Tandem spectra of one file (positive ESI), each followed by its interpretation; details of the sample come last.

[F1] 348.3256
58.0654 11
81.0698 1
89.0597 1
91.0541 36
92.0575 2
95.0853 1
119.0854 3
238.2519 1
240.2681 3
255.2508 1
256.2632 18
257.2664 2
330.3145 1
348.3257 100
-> The ion is C23H42NO+. Likely class: Benzene and substituted derivatives. Confidence 1.00. RT 5.4 min.
Annotated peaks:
- 58.0654 C3H8N+
- 91.0541 C7H7+
- 119.0854 C9H11+
- 240.2681 C16H34N+
- 256.2632 C16H34NO+ loss of C7H8
- 348.3257 C23H42NO+ (precursor)

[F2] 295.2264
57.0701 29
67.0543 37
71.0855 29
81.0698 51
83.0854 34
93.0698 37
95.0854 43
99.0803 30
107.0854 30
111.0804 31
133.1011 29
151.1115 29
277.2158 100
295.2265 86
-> The ion is C18H31O3+. Confidence 1.00. RT 5.8 min.
Annotated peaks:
- 57.0701 C4H9+
- 67.0543 C5H7+
- 71.0855 C5H11+
- 81.0698 C6H9+
- 83.0854 C6H11+
- 93.0698 C7H9+
- 95.0854 C7H11+
- 99.0803 C6H11O+
- 107.0854 C8H11+
- 111.0804 C7H11O+
- 151.1115 C10H15O+
- 277.2158 C18H29O2+ loss of H2O
- 295.2265 C18H31O3+ (precursor)

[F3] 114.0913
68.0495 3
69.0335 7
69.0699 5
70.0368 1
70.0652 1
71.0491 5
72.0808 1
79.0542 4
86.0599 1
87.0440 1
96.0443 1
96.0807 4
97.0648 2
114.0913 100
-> The ion is C6H12NO+. Confidence 1.00. RT 5.7 min.
Annotated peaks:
- 68.0495 C4H6N+ loss of C2H6O
- 69.0335 C4H5O+ loss of C2H7N
- 69.0699 C5H9+ loss of CH3NO
- 70.0652 C4H8N+ loss of C2H4O
- 71.0491 C4H7O+ loss of C2H5N
- 72.0808 C4H10N+ loss of C2H2O
- 79.0542 C6H7+ loss of H2O + NH3
- 86.0599 C4H8NO+ loss of C2H4
- 96.0807 C6H10N+ loss of H2O
- 97.0648 C6H9O+ loss of NH3
- 114.0913 C6H12NO+ (precursor)

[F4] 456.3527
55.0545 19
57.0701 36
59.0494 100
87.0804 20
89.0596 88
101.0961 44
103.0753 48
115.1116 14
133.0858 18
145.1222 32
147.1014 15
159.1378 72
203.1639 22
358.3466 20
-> C22H50NO8+; most likely C22H46O8 as [M+NH4]+. No structure assigned. Likely class: Organooxygen compounds. Confidence 0.96. RT 5.3 min.
Annotated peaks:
- 55.0545 C4H7+
- 57.0701 C4H9+
- 59.0494 C3H7O+
- 87.0804 C5H11O+
- 89.0596 C4H9O2+
- 101.0961 C6H13O+
- 103.0753 C5H11O2+
- 115.1116 C7H15O+
- 145.1222 C8H17O2+
- 147.1014 C7H15O3+
- 159.1378 C9H19O2+
- 203.1639 C11H23O3+

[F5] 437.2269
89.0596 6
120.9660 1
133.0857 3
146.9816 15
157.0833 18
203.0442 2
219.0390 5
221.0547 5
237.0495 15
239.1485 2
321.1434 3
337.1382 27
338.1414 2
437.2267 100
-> C18H39NaO8P+; most likely C18H39O8P as [M+Na]+. No structure assigned. Likely class: Organic phosphoric acids and derivatives. Confidence 0.97. RT 5.6 min.
Annotated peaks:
- 89.0596 C4H9O2+
- 146.9816 C2H5NaO4P+
- 157.0833 C6H14NaO3+
- 203.0442 C6H13NaO4P+
- 219.0390 C6H13NaO5P+
- 221.0547 C6H15NaO5P+
- 237.0495 C6H15NaO6P+
- 321.1434 C12H27NaO6P+
- 337.1382 C12H27NaO7P+
- 437.2267 C18H39NaO8P+ (precursor)
Ranked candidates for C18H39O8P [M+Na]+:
- bis(2-butoxyethyl) 2-(3-hydroxybutoxy)ethyl phosphate, CCCCOCCOP(=O)(OCCOCCCC)OCCOCCC(C)O, p=10%
- bis(2-butoxyethyl) 2-(4-hydroxybutoxy)ethyl phosphate, CCCCOCCOP(=O)(OCCOCCCC)OCCOCCCCO, p=9%
- something else, p=81%

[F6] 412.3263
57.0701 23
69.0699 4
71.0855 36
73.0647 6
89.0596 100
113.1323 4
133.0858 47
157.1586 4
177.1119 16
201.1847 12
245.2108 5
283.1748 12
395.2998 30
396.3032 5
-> C20H46NO7+; most likely C20H42O7 as [M+NH4]+. No structure assigned. Likely class: Organooxygen compounds. Confidence 0.97. RT 5.7 min.
Annotated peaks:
- 57.0701 C4H9+
- 71.0855 C5H11+
- 73.0647 C4H9O+
- 89.0596 C4H9O2+
- 177.1119 C8H17O4+
- 201.1847 C12H25O2+
- 283.1748 C12H27O7+
- 395.2998 C20H43O7+ loss of NH3
Ranked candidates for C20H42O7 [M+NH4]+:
- CCCCCCCCOCCOCCOCCOCCOCCOCCO, p=47%
- CCCCC(CC)COCCOCCOCCOCCOCCOCCO, p=4%
- something else, p=49%

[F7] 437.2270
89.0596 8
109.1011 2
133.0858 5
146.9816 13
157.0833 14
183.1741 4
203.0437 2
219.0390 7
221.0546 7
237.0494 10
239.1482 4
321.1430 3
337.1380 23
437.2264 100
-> C18H39NaO8P+; most likely C18H39O8P as [M+Na]+. No structure assigned. Likely class: Organic phosphoric acids and derivatives. Confidence 0.96. RT 5.5 min.
Annotated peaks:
- 89.0596 C4H9O2+
- 109.1011 C8H13+
- 146.9816 C2H5NaO4P+
- 157.0833 C6H14NaO3+
- 183.1741 C12H23O+
- 203.0437 C6H13NaO4P+
- 219.0390 C6H13NaO5P+
- 221.0546 C6H15NaO5P+
- 237.0494 C6H15NaO6P+
- 321.1430 C12H27NaO6P+
- 337.1380 C12H27NaO7P+
- 437.2264 C18H39NaO8P+ (precursor)
Ranked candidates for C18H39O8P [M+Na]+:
- bis(2-butoxyethyl) 2-(3-hydroxybutoxy)ethyl phosphate, CCCCOCCOP(=O)(OCCOCCCC)OCCOCCC(C)O, p=10%
- bis(2-butoxyethyl) 2-(4-hydroxybutoxy)ethyl phosphate, CCCCOCCOP(=O)(OCCOCCCC)OCCOCCCCO, p=9%
- something else, p=81%

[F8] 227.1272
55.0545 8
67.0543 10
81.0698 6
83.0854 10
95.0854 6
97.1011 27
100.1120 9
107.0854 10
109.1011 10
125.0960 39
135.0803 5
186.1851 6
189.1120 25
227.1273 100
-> The ion is C12H19O4+. Confidence 1.00. RT 5.8 min.
Annotated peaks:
- 55.0545 C4H7+
- 67.0543 C5H7+
- 81.0698 C6H9+
- 83.0854 C6H11+
- 95.0854 C7H11+
- 97.1011 C7H13+
- 107.0854 C8H11+
- 109.1011 C8H13+
- 125.0960 C8H13O+
- 135.0803 C9H11O+ loss of C3H8O3
- 189.1120 C9H17O4+ loss of C3H2
- 227.1273 C12H19O4+ (precursor)

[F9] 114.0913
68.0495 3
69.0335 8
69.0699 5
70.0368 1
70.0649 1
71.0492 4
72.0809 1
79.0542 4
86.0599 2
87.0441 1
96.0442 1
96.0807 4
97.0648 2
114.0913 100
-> The ion is C6H12NO+. Confidence 1.00. RT 5.3 min.
Annotated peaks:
- 68.0495 C4H6N+ loss of C2H6O
- 69.0335 C4H5O+ loss of C2H7N
- 69.0699 C5H9+ loss of CH3NO
- 70.0649 C4H8N+ loss of C2H4O
- 71.0492 C4H7O+ loss of C2H5N
- 72.0809 C4H10N+ loss of C2H2O
- 79.0542 C6H7+ loss of H2O + NH3
- 86.0599 C4H8NO+ loss of C2H4
- 96.0807 C6H10N+ loss of H2O
- 97.0648 C6H9O+ loss of NH3
- 114.0913 C6H12NO+ (precursor)

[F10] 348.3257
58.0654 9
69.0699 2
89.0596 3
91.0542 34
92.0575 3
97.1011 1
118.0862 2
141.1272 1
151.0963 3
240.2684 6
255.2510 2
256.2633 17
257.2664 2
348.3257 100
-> C23H42NO+; most likely C23H42NO as [M]+. No structure assigned. Likely class: Benzene and substituted derivatives. Confidence 0.92. RT 5.6 min.
Annotated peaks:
- 58.0654 C3H8N+
- 69.0699 C5H9+
- 91.0542 C7H7+
- 240.2684 C16H34N+
- 256.2633 C16H34NO+ loss of C7H8
- 348.3257 C23H42NO+ (precursor)
Ranked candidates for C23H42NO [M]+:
- CCCCCCCCCCCCC(O)C[N+](C)(C)Cc1ccccc1 (in silico), p=8%
- CC(O)CCCCCCCCCCCC[N+](C)(C)Cc1ccccc1 (in silico), p=3%
- something else, p=89%

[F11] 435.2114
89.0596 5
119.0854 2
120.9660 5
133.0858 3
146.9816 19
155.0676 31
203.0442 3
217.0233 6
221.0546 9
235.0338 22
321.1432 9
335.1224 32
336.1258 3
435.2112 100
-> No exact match. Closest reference: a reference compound, CCCCOCCOP(=O)(OCCOCCCC)OCCOCCC(C)O ([M+Na]+ 437.2275), shifted by -2.0157 (-H2). Ion C18H37NaO8P+, neutral C18H37O8P. Likely change: two fewer hydrogens (one more ring or double bond). Treat the relationship as a lead only. RT 5.8 min.
Annotated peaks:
- 146.9816 C2H5NaO4P+
- 155.0676 C6H12NaO3+
- 203.0442 C6H13NaO4P+
- 217.0233 C6H11NaO5P+
- 221.0546 C6H15NaO5P+
- 235.0338 C6H13NaO6P+
- 321.1432 C12H27NaO6P+
- 335.1224 C12H25NaO7P+
- 435.2112 C18H37NaO8P+ (precursor)

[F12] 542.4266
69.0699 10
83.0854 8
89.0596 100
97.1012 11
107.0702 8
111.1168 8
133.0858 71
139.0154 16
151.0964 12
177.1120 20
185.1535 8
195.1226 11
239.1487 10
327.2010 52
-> C27H60NO9+; most likely C27H56O9 as [M+NH4]+. No structure assigned. Confidence 0.80. RT 5.9 min.
Annotated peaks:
- 69.0699 C5H9+
- 83.0854 C6H11+
- 89.0596 C4H9O2+
- 97.1012 C7H13+
- 107.0702 C4H11O3+
- 111.1168 C8H15+
- 151.0964 C6H15O4+
- 177.1120 C8H17O4+
- 185.1535 C11H21O2+
- 195.1226 C8H19O5+
- 239.1487 C10H23O6+
- 327.2010 C14H31O8+
Ranked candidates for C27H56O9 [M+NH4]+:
- CCCCCCCCCCCOCCOCCOCCOCCOCCOCCOCCOCCO, p=13%
- something else, p=87%

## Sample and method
Source given for the study: built environment
Acquired on: Q Exactive
Study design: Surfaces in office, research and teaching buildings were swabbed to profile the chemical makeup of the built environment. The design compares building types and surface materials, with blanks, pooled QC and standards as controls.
Material: linoleum surface swab
Setting: research building
Method: C18 positive ESI Q Exactive Plus
Surface location: floor_by_exit
Extract: 50% ethanol
Dataset: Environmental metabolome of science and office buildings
